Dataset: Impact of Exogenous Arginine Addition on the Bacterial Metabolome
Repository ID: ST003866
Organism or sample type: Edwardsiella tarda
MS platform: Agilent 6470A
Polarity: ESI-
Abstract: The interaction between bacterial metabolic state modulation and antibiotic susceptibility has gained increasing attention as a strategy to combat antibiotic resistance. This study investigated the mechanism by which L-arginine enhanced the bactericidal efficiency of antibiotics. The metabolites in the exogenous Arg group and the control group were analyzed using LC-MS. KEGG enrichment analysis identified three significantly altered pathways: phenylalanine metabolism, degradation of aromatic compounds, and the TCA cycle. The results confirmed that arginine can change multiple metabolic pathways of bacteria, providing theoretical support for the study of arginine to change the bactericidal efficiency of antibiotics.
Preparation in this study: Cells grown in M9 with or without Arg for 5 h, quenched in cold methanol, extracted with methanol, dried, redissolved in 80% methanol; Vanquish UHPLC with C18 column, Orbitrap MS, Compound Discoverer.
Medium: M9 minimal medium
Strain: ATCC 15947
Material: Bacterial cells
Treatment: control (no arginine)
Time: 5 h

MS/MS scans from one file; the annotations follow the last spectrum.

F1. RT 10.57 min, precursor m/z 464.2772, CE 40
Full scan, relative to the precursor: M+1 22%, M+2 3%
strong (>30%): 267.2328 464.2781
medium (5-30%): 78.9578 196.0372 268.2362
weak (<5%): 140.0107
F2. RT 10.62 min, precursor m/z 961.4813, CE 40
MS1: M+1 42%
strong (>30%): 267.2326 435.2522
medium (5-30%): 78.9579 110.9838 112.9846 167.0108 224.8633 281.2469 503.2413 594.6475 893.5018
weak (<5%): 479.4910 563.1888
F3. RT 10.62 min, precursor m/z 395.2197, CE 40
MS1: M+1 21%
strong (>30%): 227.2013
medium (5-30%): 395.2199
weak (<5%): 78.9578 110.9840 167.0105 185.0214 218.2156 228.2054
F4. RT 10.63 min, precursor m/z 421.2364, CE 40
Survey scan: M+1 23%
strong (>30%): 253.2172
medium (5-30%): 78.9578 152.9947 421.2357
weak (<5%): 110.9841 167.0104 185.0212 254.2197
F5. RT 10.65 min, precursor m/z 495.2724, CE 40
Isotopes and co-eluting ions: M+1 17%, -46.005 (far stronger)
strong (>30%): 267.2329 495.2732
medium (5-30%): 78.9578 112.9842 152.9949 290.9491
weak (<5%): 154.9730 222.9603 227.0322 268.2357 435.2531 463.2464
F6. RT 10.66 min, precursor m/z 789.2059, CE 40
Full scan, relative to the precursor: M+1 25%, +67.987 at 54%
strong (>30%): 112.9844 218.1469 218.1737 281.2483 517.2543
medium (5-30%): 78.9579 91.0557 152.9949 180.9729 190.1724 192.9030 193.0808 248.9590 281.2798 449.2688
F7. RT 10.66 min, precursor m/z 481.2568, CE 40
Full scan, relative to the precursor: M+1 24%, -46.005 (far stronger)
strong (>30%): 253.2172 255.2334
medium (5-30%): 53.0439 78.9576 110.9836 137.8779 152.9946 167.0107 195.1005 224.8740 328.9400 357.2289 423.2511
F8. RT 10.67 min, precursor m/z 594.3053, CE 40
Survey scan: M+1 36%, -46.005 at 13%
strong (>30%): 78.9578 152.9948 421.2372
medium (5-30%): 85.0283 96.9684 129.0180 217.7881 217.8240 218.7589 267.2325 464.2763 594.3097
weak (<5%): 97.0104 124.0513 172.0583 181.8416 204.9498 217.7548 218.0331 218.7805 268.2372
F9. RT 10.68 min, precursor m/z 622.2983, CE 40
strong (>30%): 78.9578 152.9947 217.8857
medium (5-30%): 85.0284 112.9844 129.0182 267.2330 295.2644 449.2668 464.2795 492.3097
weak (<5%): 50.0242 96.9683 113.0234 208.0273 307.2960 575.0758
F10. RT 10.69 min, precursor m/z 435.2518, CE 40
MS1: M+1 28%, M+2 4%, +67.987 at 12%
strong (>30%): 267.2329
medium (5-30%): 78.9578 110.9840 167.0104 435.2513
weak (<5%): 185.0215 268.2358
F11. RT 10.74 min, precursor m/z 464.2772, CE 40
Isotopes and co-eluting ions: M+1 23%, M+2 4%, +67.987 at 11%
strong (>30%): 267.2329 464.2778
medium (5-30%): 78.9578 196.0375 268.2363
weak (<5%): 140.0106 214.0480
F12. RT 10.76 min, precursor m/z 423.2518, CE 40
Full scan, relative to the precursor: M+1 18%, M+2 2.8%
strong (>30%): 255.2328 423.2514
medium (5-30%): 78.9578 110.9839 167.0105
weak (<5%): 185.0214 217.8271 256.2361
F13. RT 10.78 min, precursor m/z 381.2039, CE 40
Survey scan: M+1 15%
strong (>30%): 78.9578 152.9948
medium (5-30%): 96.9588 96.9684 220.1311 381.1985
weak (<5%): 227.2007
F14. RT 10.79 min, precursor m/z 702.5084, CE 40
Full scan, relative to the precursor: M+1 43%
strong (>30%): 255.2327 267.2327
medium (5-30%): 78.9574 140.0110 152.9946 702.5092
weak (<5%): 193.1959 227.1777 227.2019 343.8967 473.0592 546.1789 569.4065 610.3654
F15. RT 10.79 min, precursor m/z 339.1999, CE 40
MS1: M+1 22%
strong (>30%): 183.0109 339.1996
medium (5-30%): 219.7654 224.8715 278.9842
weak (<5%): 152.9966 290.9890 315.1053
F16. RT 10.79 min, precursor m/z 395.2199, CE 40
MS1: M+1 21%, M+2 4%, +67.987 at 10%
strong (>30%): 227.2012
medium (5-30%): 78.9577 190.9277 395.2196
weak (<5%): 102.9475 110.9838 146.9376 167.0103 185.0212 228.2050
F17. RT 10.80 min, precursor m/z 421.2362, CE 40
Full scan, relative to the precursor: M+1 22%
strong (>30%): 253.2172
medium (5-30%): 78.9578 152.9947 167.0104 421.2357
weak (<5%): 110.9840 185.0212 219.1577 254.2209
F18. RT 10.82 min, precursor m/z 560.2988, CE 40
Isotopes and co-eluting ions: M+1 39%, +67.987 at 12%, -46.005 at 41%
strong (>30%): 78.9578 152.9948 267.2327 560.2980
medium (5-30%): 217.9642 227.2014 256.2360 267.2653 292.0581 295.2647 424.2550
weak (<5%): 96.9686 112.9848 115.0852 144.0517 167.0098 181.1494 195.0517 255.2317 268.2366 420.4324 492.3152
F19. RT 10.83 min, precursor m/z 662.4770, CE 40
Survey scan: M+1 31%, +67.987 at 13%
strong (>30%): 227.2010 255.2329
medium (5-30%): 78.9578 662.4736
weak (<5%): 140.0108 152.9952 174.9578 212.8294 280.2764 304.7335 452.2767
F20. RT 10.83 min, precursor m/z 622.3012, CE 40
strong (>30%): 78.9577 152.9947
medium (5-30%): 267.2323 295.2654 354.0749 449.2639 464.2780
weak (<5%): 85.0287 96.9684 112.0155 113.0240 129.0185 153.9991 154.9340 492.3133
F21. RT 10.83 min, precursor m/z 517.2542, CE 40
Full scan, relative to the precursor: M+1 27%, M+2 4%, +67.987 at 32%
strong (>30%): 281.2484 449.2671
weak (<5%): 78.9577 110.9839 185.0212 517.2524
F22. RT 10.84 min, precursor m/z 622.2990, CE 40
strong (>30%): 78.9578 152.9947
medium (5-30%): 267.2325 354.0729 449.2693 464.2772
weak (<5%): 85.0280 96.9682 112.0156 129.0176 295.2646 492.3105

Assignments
F1 (464.2772): Fragments are those of a lysophosphatidylethanolamine. Mass fits LPE 17:1, C22H44NO7P, as [M-H]-.
Assigned peaks: 464.2781: C22H43NO7P- (precursor); 267.2328: C17H31O2- (loss of C5H12NO5P); 196.0372: C5H11NO5P-; 78.9578: O3P-
F2 (961.4813): Not annotated.
F3 (395.2197): C18H36O7P-; most likely C18H37O7P as [M-H]-. No structure assigned. Class: Glycerophospholipids. Estimated probability 0.98.
Chance of each structure for C18H37O7P [M-H]-: CCCCCCCCCCCCCC(=O)OCC(O)COP(=O)(O)OC (in silico) 0.14; (2-methoxy-3-phosphonooxypropyl) tetradecanoate, CCCCCCCCCCCCCC(=O)OCC(COP(=O)(O)O)OC 0.05; CCCCCCCCCCCCCC(=O)OC(CO)COP(=O)(O)OC (in silico) 0.04; other 0.77
Assigned peaks: 395.2199: C18H36O7P- (precursor); 227.2013: C14H27O2- (loss of C4H9O5P); 78.9578: O3P-
F4 (421.2364): C20H38O7P-; most likely C20H39O7P as [M-H]-. No structure assigned. Class: Glycerophospholipids. Estimated probability 0.97.
Chance of each structure for C20H39O7P [M-H]-: CCCCCCC=CCCCCCCCC(=O)OCC(O)COP(=O)(O)OC (in silico) 0.17; CCCCCCC=CCCCCCCCC(=O)OC(CO)COP(=O)(O)OC (in silico) 0.04; other 0.79
Assigned peaks: 421.2357: C20H38O7P- (precursor); 253.2172: C16H29O2- (loss of C4H9O5P); 167.0104: C4H8O5P-; 152.9947: C3H6O5P-; 110.9841: CH4O4P-; 78.9578: O3P-
F5 (495.2724): Level 3: LPG 17:1 | C23H45O9P | [M-H]-.
Assigned peaks: 495.2732: C23H44O9P- (precursor); 267.2329: C17H31O2-; 152.9949: C3H6O5P-; 78.9578: O3P-
F6 (789.2059): Unknown.
F7 (481.2568): Composition C22H42O9P-; not identified further. Class: Glycerophospholipids.
Assigned peaks: 423.2511: C20H40O7P- (loss of C2H2O2); 253.2172: C16H29O2-; 195.1005: C11H15O3-; 167.0107: C4H8O5P-; 152.9946: C3H6O5P-; 110.9836: CH4O4P-; 78.9576: O3P-
F8 (594.3053): Composition C27H49NO11P-; not identified further. Class: Glycerophospholipids.
Assigned peaks: 464.2763: C22H43NO7P- (loss of C5H6O4); 267.2325: C17H31O2-; 152.9948: C3H6O5P-; 129.0180: C5H5O4-; 96.9684: H2O4P-; 85.0283: C4H5O2-; 78.9578: O3P-
F9 (622.2983): Composition C28H49NO12P-; not identified further. Class: Glycerophospholipids. Estimated probability 0.95.
Assigned peaks: 152.9947: C3H6O5P-; 129.0182: C5H5O4-; 113.0234: C5H5O3-; 96.9683: H2O4P-; 85.0284: C4H5O2-; 78.9578: O3P-
F10 (435.2518): [M-H]- of LPA 18:1, C21H41O7P.
Assigned peaks: 435.2513: C21H40O7P- (precursor); 267.2329: C17H31O2- (loss of C4H9O5P); 167.0104: C4H8O5P-; 110.9840: CH4O4P-; 78.9578: O3P-
F11 (464.2772): Lipid: LPE 17:1 (C22H44NO7P, [M-H]-).
Assigned peaks: 464.2778: C22H43NO7P- (precursor); 267.2329: C17H31O2- (loss of C5H12NO5P); 196.0375: C5H11NO5P-; 78.9578: O3P-
F12 (423.2518): Composition C20H40O7P-; not identified further. Class: Glycerophospholipids.
Assigned peaks: 423.2514: C20H40O7P- (precursor); 255.2328: C16H31O2- (loss of C4H9O5P); 167.0105: C4H8O5P-; 110.9839: CH4O4P-; 78.9578: O3P-
F13 (381.2039): [M-H]- of LPA 14:0, C17H35O7P.
Assigned peaks: 381.1985: C17H34O7P- (precursor); 152.9948: C3H6O5P-; 96.9684: H2O4P-; 78.9578: O3P-
F14 (702.5084): [M-H]- of PE 16:0_17:1, C38H74NO8P (rule-based lipid annotation). Double-bond positions are not determined.
Assigned peaks: 702.5092: C38H73NO8P- (precursor); 569.4065: C36H58O3P- (loss of C2H15NO5); 267.2327: C17H31O2-; 255.2327: C16H31O2-; 152.9946: C3H6O5P-; 140.0110: C2H7NO4P-
F15 (339.1999): No confident match or formula.
F16 (395.2199): C18H36O7P-; most likely C18H37O7P as [M-H]-. No structure assigned. Class: Glycerophospholipids. Estimated probability 0.98.
Chance of each structure for C18H37O7P [M-H]-: CCCCCCCCCCCCCC(=O)OCC(O)COP(=O)(O)OC (in silico) 0.14; (2-methoxy-3-phosphonooxypropyl) tetradecanoate, CCCCCCCCCCCCCC(=O)OCC(COP(=O)(O)O)OC 0.05; CCCCCCCCCCCCCC(=O)OC(CO)COP(=O)(O)OC (in silico) 0.04; other 0.77
Assigned peaks: 395.2196: C18H36O7P- (precursor); 227.2012: C14H27O2- (loss of C4H9O5P); 78.9577: O3P-
F17 (421.2362): C20H38O7P-; most likely C20H39O7P as [M-H]-. No structure assigned. Class: Glycerophospholipids.
Chance of each structure for C20H39O7P [M-H]-: CCCCCCC=CCCCCCCCC(=O)OCC(O)COP(=O)(O)OC (in silico) 0.17; CCCCCCC=CCCCCCCCC(=O)OC(CO)COP(=O)(O)OC (in silico) 0.04; other 0.79
Assigned peaks: 421.2357: C20H38O7P- (precursor); 253.2172: C16H29O2- (loss of C4H9O5P); 167.0104: C4H8O5P-; 152.9947: C3H6O5P-; 110.9840: CH4O4P-; 78.9578: O3P-
F18 (560.2988): Composition C27H47NO9P-; not identified further.
Assigned peaks: 560.2980: C27H47NO9P- (precursor); 267.2327: C17H31O2-; 255.2317: C16H31O2-; 227.2014: C14H27O2-; 152.9948: C3H6O5P-; 78.9578: O3P-
F19 (662.4770): Level 3: PE 14:0_16:0 | C35H70NO8P | [M-H]-. The spectrum gives chain length, not branching or attachment site.
Assigned peaks: 662.4736: C35H69NO8P- (precursor); 255.2329: C16H31O2-; 227.2010: C14H27O2-; 78.9578: O3P-
F20 (622.3012): Composition C28H49NO12P-; not identified further. Class: Glycerophospholipids. Estimated probability 0.95.
Assigned peaks: 464.2780: C22H43NO7P- (loss of C6H6O5); 449.2639: C22H42O7P- (loss of C6H7NO5); 267.2323: C17H31O2-; 152.9947: C3H6O5P-; 129.0185: C5H5O4-; 78.9577: O3P-
F21 (517.2542): C23H43NaO9P-; most likely C22H43O7P as [M-H+HCOONa]-. No structure assigned. Class: Glycerophospholipids. Another ion of the same compound would help confirm this. Estimated probability 0.93.
Assigned peaks: 517.2524: C23H43NaO9P- (precursor); 449.2671: C22H42O7P- (loss of CHNaO2); 281.2484: C18H33O2-
F22 (622.2990): Composition C28H49NO12P-; not identified further. Class: Glycerophospholipids.
Assigned peaks: 464.2772: C22H43NO7P- (loss of C6H6O5); 267.2325: C17H31O2-; 152.9947: C3H6O5P-; 129.0176: C5H5O4-; 96.9682: H2O4P-; 78.9578: O3P-
